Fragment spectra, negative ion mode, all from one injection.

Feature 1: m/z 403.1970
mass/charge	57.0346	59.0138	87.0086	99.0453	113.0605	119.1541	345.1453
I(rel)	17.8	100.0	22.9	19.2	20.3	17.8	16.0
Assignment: Ion formula C19H31O9-; adduct and structure open. Estimated probability 0.96. RT = 236 s CE 30.
Peaks: 113.0605: C6H9O2- | 99.0453: C5H7O2- | 87.0086: C3H3O3- | 59.0138: C2H3O2- | 57.0346: C3H5O-

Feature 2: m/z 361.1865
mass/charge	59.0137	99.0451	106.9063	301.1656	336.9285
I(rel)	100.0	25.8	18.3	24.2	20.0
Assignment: Ion formula C17H29O8-; adduct and structure open. Estimated probability 0.96. RT = 237 s CE 30.
Peaks: 301.1656: C15H25O6- | 99.0451: C5H7O2- | 59.0137: C2H3O2-

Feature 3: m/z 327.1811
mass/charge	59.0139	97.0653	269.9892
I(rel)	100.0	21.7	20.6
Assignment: Ion formula C17H27O6-; adduct and structure open. Estimated probability 0.95. RT = 237 s CE 30.
Peaks: 97.0653: C6H9O- | 59.0139: C2H3O2-

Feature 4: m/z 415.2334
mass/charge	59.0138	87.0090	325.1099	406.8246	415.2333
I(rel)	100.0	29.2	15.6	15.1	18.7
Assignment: Ion formula C21H35O8-; adduct and structure open. Estimated probability 0.91. RT = 237 s CE 30.
Peaks: 415.2333: C21H35O8- (precursor) | 87.0090: C3H3O3- | 59.0138: C2H3O2-

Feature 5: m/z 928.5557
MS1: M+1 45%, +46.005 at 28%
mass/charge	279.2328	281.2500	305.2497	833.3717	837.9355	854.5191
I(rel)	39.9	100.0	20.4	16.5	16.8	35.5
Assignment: Unassigned. RT = 237 s CE 30.

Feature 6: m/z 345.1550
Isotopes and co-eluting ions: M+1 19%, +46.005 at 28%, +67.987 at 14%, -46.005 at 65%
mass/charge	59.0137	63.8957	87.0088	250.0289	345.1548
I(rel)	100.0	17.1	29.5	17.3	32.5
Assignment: Ion formula C16H25O8-; adduct and structure open. Estimated probability 0.90. RT = 238 s CE 30.
Peaks: 345.1548: C16H25O8- (precursor) | 87.0088: C3H3O3- | 59.0137: C2H3O2-

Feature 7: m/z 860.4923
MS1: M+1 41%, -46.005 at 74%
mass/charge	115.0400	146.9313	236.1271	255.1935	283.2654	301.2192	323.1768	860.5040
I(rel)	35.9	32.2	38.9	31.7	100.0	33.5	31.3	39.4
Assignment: Not annotated. RT = 238 s CE 30.

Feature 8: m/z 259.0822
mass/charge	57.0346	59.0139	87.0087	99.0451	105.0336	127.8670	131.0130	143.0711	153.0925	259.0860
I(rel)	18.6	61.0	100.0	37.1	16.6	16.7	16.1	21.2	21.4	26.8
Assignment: Ion formula C11H15O7-; adduct and structure open. Estimated probability 0.99. RT = 238 s CE 30.
Peaks: 153.0925: C9H13O2- | 143.0711: C7H11O3- | 99.0451: C5H7O2- | 87.0087: C3H3O3- | 59.0139: C2H3O2- | 57.0346: C3H5O-

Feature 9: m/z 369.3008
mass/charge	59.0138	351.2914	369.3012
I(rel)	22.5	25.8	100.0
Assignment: Ion formula C22H41O4-; adduct and structure open. Estimated probability 0.99. RT = 239 s CE 30.
Candidates for C22H42O4 [M-H]-, with the chance of each: Docosanedioate, O=C(O)CCCCCCCCCCCCCCCCCCCCC(=O)O: 0.18 | other: 0.82
Peaks: 369.3012: C22H41O4- (precursor) | 351.2914: C22H39O3- | 59.0138: C2H3O2-

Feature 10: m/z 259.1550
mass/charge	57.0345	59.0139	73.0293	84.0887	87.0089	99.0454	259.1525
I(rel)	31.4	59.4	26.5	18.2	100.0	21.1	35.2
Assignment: Ion formula C13H23O5-; adduct and structure open. Estimated probability 1.00. RT = 239 s CE 30.
Peaks: 259.1525: C13H23O5- (precursor) | 99.0454: C5H7O2- | 87.0089: C3H3O3- | 73.0293: C3H5O2- | 59.0139: C2H3O2- | 57.0345: C3H5O-

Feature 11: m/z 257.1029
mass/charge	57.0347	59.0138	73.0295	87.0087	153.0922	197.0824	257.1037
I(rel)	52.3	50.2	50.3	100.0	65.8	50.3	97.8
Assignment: Ion formula C12H17O6-; adduct and structure open. Estimated probability 0.99. RT = 239 s CE 30.
Peaks: 257.1037: C12H17O6- (precursor) | 197.0824: C10H13O4- | 153.0922: C9H13O2- | 87.0087: C3H3O3- | 73.0295: C3H5O2- | 59.0138: C2H3O2- | 57.0347: C3H5O-

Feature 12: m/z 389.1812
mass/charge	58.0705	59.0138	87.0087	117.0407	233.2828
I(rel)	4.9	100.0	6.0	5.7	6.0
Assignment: Ion formula C18H29O9-; adduct and structure open. Estimated probability 0.94. RT = 239 s CE 30.
Peaks: 87.0087: C3H3O3- | 59.0138: C2H3O2-

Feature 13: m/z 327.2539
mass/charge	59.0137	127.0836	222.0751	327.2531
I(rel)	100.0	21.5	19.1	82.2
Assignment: Ion formula C19H35O4-; adduct and structure open. Estimated probability 0.91. RT = 239 s CE 30.
Peaks: 327.2531: C19H35O4- (precursor) | 59.0137: C2H3O2-

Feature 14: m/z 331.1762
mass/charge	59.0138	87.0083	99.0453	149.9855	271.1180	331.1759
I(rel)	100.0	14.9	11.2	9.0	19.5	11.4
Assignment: Ion formula C16H27O7-; adduct and structure open. Estimated probability 0.98. RT = 240 s CE 30.
Peaks: 331.1759: C16H27O7- (precursor) | 271.1180: C13H19O6- | 99.0453: C5H7O2- | 87.0083: C3H3O3- | 59.0138: C2H3O2-

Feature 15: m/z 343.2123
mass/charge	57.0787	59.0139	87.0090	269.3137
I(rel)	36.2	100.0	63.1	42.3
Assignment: Ion formula C18H31O6-; adduct and structure open. Estimated probability 0.93. RT = 240 s CE 30.
Peaks: 87.0090: C3H3O3- | 59.0139: C2H3O2-

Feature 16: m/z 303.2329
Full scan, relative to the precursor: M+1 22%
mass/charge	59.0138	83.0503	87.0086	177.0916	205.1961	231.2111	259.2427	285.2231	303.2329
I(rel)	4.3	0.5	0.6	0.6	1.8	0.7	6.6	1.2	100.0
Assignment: [M-H]- of FA 20:4, C20H32O2; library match, given at the level the spectrum supports. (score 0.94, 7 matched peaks). RT = 240 s CE 30.
Peaks: 303.2329: C20H31O2- (precursor) | 285.2231: C20H29O- | 259.2427: C19H31- | 231.2111: C17H27- | 205.1961: C15H25- | 177.0916: C11H13O2- | 83.0503: C5H7O- | 59.0138: C2H3O2-

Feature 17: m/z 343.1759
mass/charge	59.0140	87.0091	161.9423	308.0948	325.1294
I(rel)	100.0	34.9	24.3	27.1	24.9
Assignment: Ion formula C17H27O7-; adduct and structure open. Estimated probability 0.96. RT = 241 s CE 30.
Peaks: 87.0091: C3H3O3- | 59.0140: C2H3O2-

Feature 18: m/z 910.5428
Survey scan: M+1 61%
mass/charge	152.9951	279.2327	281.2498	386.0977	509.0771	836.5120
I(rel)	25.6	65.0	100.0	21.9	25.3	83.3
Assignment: Unknown. RT = 241 s CE 30.

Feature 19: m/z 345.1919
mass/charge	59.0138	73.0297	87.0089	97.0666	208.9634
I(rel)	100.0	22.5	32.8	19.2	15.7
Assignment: Ion formula C17H29O7-; adduct and structure open. Estimated probability 0.99. RT = 241 s CE 30.
Peaks: 97.0666: C6H9O- | 87.0089: C3H3O3- | 73.0297: C3H5O2- | 59.0138: C2H3O2-

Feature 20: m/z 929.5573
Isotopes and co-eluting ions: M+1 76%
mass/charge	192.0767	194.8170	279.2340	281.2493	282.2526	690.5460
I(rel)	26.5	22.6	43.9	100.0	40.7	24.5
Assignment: No confident match or formula. RT = 241 s CE 30.

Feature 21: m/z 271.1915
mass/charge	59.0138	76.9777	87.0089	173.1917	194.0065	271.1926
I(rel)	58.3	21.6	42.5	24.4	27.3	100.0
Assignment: Ion formula C15H27O4-; adduct and structure open. Estimated probability 0.91. RT = 242 s CE 30.
Peaks: 271.1926: C15H27O4- (precursor) | 173.1917: C11H25O- | 87.0089: C3H3O3- | 59.0138: C2H3O2-

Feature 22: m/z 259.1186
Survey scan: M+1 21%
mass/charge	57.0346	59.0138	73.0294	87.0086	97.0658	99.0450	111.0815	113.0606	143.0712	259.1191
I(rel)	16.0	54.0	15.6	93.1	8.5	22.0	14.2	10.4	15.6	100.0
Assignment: Ion formula C12H19O6-; adduct and structure open. Estimated probability 1.00. RT = 242 s CE 30.
Peaks: 259.1191: C12H19O6- (precursor) | 143.0712: C7H11O3- | 113.0606: C6H9O2- | 111.0815: C7H11O- | 99.0450: C5H7O2- | 97.0658: C6H9O- | 87.0086: C3H3O3- | 73.0294: C3H5O2- | 59.0138: C2H3O2- | 57.0346: C3H5O-

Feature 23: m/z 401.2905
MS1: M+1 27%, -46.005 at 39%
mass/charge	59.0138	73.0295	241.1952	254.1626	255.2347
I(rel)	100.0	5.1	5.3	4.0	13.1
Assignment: Ion formula C22H41O6-; adduct and structure open. Estimated probability 0.97. RT = 242 s CE 30.
Peaks: 73.0295: C3H5O2- | 59.0138: C2H3O2-

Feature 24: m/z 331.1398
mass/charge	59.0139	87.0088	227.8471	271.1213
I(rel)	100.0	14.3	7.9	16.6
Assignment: Ion formula C15H23O8-; adduct and structure open. Estimated probability 0.99. RT = 242 s CE 30.
Peaks: 87.0088: C3H3O3- | 59.0139: C2H3O2-

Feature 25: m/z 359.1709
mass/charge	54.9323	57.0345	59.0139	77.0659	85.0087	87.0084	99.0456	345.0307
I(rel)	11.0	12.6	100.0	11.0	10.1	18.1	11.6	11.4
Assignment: Ion formula C17H27O8-; adduct and structure open. Estimated probability 0.99. RT = 242 s CE 30.
Peaks: 99.0456: C5H7O2- | 87.0084: C3H3O3- | 59.0139: C2H3O2- | 57.0345: C3H5O-

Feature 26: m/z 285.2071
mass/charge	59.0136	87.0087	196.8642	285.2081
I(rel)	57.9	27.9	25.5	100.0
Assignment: Ion formula C16H29O4-; adduct and structure open. Estimated probability 0.94. RT = 243 s CE 30.
Peaks: 285.2081: C16H29O4- (precursor) | 87.0087: C3H3O3- | 59.0136: C2H3O2-

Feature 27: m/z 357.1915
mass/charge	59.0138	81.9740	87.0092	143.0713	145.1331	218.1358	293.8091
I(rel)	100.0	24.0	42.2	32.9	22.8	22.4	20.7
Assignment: Ion formula C18H29O7-; adduct and structure open. Estimated probability 0.99. RT = 243 s CE 30.
Peaks: 143.0713: C7H11O3- | 87.0092: C3H3O3- | 59.0138: C2H3O2-

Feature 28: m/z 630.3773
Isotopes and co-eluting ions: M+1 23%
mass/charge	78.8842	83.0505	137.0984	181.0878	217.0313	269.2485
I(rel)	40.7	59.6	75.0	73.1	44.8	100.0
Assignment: No confident match or formula. RT = 243 s CE 30.

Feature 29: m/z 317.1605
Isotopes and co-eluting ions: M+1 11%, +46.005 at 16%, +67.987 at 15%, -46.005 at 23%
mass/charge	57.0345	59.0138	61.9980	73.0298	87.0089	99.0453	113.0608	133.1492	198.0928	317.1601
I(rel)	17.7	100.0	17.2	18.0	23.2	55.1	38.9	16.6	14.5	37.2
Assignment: Ion formula C15H25O7-; adduct and structure open. Estimated probability 0.92. RT = 244 s CE 30.
Peaks: 317.1601: C15H25O7- (precursor) | 113.0608: C6H9O2- | 99.0453: C5H7O2- | 87.0089: C3H3O3- | 73.0298: C3H5O2- | 59.0138: C2H3O2- | 57.0345: C3H5O-

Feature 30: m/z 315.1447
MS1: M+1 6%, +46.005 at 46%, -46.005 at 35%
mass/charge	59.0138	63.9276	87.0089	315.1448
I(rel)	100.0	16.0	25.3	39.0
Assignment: Ion formula C15H23O7-; adduct and structure open. This ion alone may not settle the call. Estimated probability 0.93. RT = 244 s CE 30.
Peaks: 315.1448: C15H23O7- (precursor) | 87.0089: C3H3O3- | 59.0138: C2H3O2-

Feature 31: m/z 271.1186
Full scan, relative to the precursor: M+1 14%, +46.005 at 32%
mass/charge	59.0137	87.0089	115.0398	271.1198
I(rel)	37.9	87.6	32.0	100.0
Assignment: Ion formula C13H19O6-; adduct and structure open. Estimated probability 0.97. RT = 245 s CE 30.
Peaks: 271.1198: C13H19O6- (precursor) | 115.0398: C5H7O3- | 87.0089: C3H3O3- | 59.0137: C2H3O2-

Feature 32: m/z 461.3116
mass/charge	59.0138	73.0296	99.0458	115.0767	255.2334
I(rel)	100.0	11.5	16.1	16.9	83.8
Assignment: Ion formula C24H45O8-; adduct and structure open. This ion alone may not settle the call. Estimated probability 0.95. RT = 245 s CE 30.
Peaks: 255.2334: C16H31O2- | 115.0767: C6H11O2- | 99.0458: C5H7O2- | 73.0296: C3H5O2- | 59.0138: C2H3O2-

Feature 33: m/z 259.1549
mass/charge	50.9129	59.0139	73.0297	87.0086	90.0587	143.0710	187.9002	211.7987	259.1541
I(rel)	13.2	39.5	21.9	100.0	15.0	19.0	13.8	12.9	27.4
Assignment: Ion formula C13H23O5-; adduct and structure open. Estimated probability 1.00. RT = 245 s CE 30.
Peaks: 259.1541: C13H23O5- (precursor) | 143.0710: C7H11O3- | 87.0086: C3H3O3- | 73.0297: C3H5O2- | 59.0139: C2H3O2-

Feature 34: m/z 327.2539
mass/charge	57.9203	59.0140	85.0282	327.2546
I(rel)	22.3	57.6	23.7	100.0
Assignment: Ion formula C19H35O4-; adduct and structure open. Estimated probability 0.92. RT = 246 s CE 30.
Peaks: 327.2546: C19H35O4- (precursor) | 59.0140: C2H3O2-

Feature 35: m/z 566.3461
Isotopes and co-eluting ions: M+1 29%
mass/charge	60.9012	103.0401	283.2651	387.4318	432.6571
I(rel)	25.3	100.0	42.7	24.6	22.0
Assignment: Unassigned. RT = 246 s CE 30.

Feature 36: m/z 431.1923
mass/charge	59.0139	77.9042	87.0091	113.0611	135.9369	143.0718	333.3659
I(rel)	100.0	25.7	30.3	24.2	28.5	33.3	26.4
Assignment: Ion formula C20H31O10-; adduct and structure open. Estimated probability 0.95. RT = 246 s CE 30.
Peaks: 143.0718: C7H11O3- | 113.0611: C6H9O2- | 87.0091: C3H3O3- | 59.0139: C2H3O2-

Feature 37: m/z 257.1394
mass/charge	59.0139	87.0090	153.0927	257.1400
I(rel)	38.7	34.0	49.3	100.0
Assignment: Ion formula C13H21O5-; adduct and structure open. Estimated probability 0.96. RT = 247 s CE 30.
Peaks: 257.1400: C13H21O5- (precursor) | 153.0927: C9H13O2- | 87.0090: C3H3O3- | 59.0139: C2H3O2-

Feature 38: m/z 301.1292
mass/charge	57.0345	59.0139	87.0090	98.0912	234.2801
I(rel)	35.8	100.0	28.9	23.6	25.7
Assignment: Ion formula C14H21O7-; adduct and structure open. Estimated probability 0.92. RT = 247 s CE 30.
Peaks: 87.0090: C3H3O3- | 59.0139: C2H3O2- | 57.0345: C3H5O-

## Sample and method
Organism: Caenorhabditis elegans
Acquired on: Thermo Orbitrap ID-X Tribrid
Preparation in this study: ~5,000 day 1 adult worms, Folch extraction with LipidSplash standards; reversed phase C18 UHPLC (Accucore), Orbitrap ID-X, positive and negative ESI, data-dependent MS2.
Material: whole worms (day 1 adults)
Method: negative mode lipidomics, C18
Time: day 1 adult
Medium: NGM plates with OP50, 51 mM NaCl
Genotype: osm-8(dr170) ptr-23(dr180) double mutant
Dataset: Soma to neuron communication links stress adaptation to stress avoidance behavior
